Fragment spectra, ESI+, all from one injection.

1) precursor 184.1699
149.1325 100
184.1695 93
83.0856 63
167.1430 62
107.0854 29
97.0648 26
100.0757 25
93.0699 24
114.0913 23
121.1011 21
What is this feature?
Composition C11H22NO+; not identified further. RT = 620 s.
Structure candidates for C11H23NO2 [M+H-H2O]+, most likely first: 3-hydroxyundecanamide, CCCCCCCCC(O)CC(N)=O: 5%; none of these: 95%
Annotated peaks: 184.1695 C11H22NO+ precursor; 167.1430 C11H19O+ (NH3 lost); 149.1325 C11H17+ (H2O + NH3 lost); 121.1011 C9H13+ (C2H9NO lost); 114.0913 C6H12NO+ (C5H10 lost); 107.0854 C8H11+ (C3H11NO lost); 100.0757 C5H10NO+ (C6H12 lost); 97.0648 C6H9O+ (C5H13N lost); 93.0699 C7H9+ (C4H13NO lost); 83.0856 C6H11+

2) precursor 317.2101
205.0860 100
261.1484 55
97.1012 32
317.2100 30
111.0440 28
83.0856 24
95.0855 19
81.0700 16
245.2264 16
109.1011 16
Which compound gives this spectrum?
Composition C20H29O3+; not identified further. RT = 620 s.
Annotated peaks: 317.2100 C20H29O3+ precursor; 261.1484 C16H21O3+ (C4H8 lost); 245.2264 C18H29+ (C2O3 lost); 205.0860 C12H13O3+; 111.0440 C6H7O2+; 109.1011 C8H13+; 97.1012 C7H13+; 95.0855 C7H11+; 83.0856 C6H11+; 81.0700 C6H9+

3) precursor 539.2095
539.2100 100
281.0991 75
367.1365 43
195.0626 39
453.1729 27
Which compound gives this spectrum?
Composition C24H36NaO12+; not identified further. RT = 621 s.
Annotated peaks: 539.2100 C24H36NaO12+ precursor; 367.1365 C16H24NaO8+; 281.0991 C12H18NaO6+; 195.0626 C8H12NaO4+

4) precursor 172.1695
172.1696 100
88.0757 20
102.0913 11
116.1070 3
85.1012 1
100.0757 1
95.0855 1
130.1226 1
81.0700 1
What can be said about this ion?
Ion C10H22NO+, likely [M+H]+ of C10H21NO; structure open. RT = 624 s.
Structure candidates for C10H21NO [M+H]+, most likely first: Decanamide, CCCCCCCCCC(N)=O: 20%; none of these: 80%
Annotated peaks: 172.1696 C10H22NO+ precursor; 116.1070 C6H14NO+ (C4H8 lost); 102.0913 C5H12NO+ (C5H10 lost); 88.0757 C4H10NO+ (C6H12 lost)

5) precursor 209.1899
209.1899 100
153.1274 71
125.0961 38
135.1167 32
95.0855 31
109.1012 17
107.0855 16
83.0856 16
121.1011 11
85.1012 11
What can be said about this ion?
Composition C14H25O+; not identified further. RT = 624 s.
Structure candidates for C14H26O2 [M+H-H2O]+, most likely first: 2,4,7,9-Tetramethyl-5-decyne-4,7-diol, CC(C)CC(C)(O)C#CC(C)(O)CC(C)C: 30%; none of these: 70%
Annotated peaks: 209.1899 C14H25O+ precursor; 153.1274 C10H17O+ (C4H8 lost); 135.1167 C10H15+ (C4H10O lost); 125.0961 C8H13O+ (C6H12 lost); 121.1011 C9H13+ (C5H12O lost); 109.1012 C8H13+; 107.0855 C8H11+; 95.0855 C7H11+; 85.1012 C6H13+; 83.0856 C6H11+

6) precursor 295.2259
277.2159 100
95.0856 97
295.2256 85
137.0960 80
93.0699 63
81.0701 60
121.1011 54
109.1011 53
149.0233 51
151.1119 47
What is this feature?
Composition C18H31O3+; not identified further. RT = 624 s.
Annotated peaks: 295.2256 C18H31O3+ precursor; 277.2159 C18H29O2+ (H2O lost); 151.1119 C10H15O+; 137.0960 C9H13O+; 121.1011 C9H13+; 109.1011 C8H13+; 95.0856 C7H11+; 93.0699 C7H9+; 81.0701 C6H9+

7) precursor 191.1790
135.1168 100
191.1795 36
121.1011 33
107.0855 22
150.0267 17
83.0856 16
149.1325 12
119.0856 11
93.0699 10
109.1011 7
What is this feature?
Composition C14H23+; not identified further. RT = 625 s.
Annotated peaks: 191.1795 C14H23+ precursor; 149.1325 C11H17+ (C3H6 lost); 135.1168 C10H15+ (C4H8 lost); 121.1011 C9H13+ (C5H10 lost); 119.0856 C9H11+ (C5H12 lost); 109.1011 C8H13+ (C6H10 lost); 107.0855 C8H11+ (C6H12 lost); 93.0699 C7H9+ (C7H14 lost); 83.0856 C6H11+

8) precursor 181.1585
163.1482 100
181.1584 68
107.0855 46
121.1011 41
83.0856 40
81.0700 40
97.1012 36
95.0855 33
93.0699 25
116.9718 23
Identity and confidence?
Composition C12H21O+; not identified further. RT = 627 s.
Annotated peaks: 181.1584 C12H21O+ precursor; 163.1482 C12H19+ (H2O lost); 121.1011 C9H13+ (C3H8O lost); 107.0855 C8H11+ (C4H10O lost); 97.1012 C7H13+ (C5H8O lost); 95.0855 C7H11+ (C5H10O lost); 93.0699 C7H9+ (C5H12O lost); 83.0856 C6H11+ (C6H10O lost); 81.0700 C6H9+

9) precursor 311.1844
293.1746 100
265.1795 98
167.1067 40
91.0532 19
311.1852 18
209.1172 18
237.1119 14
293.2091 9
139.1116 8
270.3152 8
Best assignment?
Composition C17H27O5+; not identified further. RT = 627 s.
Annotated peaks: 311.1852 C17H27O5+ precursor; 293.1746 C17H25O4+ (H2O lost); 265.1795 C16H25O3+ (CH2O2 lost); 237.1119 C13H17O4+ (C4H10O lost); 209.1172 C12H17O3+; 167.1067 C10H15O2+; 139.1116 C9H15O+

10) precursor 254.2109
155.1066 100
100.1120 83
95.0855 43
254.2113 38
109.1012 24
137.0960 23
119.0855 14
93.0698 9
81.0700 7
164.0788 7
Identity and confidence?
Composition C15H28NO2+; not identified further. RT = 627 s.
Annotated peaks: 254.2113 C15H28NO2+ precursor; 155.1066 C9H15O2+ (C6H13N lost); 137.0960 C9H13O+; 119.0855 C9H11+; 109.1012 C8H13+; 100.1120 C6H14N+; 95.0855 C7H11+; 93.0698 C7H9+; 81.0700 C6H9+

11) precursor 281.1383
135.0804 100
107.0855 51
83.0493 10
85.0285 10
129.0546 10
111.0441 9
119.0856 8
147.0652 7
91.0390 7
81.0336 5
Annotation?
Composition C15H21O5+; not identified further. RT = 631 s.
Structure candidates for C15H22O6 [M+H-H2O]+, most likely first: Cc1ccc(C2OC(CO)C(O)C(C(O)CO)O2)cc1C: 9%; Cc1ccc(C2OCC(O)C(C(O)C(O)CO)O2)c(C)c1: 5%; none of these: 86%
Annotated peaks: 147.0652 C6H11O4+; 135.0804 C9H11O+; 129.0546 C6H9O3+; 119.0856 C9H11+; 111.0441 C6H7O2+; 107.0855 C8H11+; 91.0390 C3H7O3+; 85.0285 C4H5O2+; 83.0493 C5H7O+; 81.0336 C5H5O+

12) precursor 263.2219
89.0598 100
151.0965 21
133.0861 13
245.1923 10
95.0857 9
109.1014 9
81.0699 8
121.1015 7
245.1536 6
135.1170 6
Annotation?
Ion C14H31O4+, likely [M+H]+ of C14H30O4; structure open. RT = 634 s.
Structure candidates for C14H30O4 [M+H]+, most likely first: 2-[2-(2-octoxyethoxy)ethoxy]ethanol, CCCCCCCCOCCOCCOCCO: 14%; none of these: 86%
Annotated peaks: 151.0965 C6H15O4+; 135.1170 C10H15+; 121.1015 C9H13+; 109.1014 C8H13+; 95.0857 C7H11+; 81.0699 C6H9+
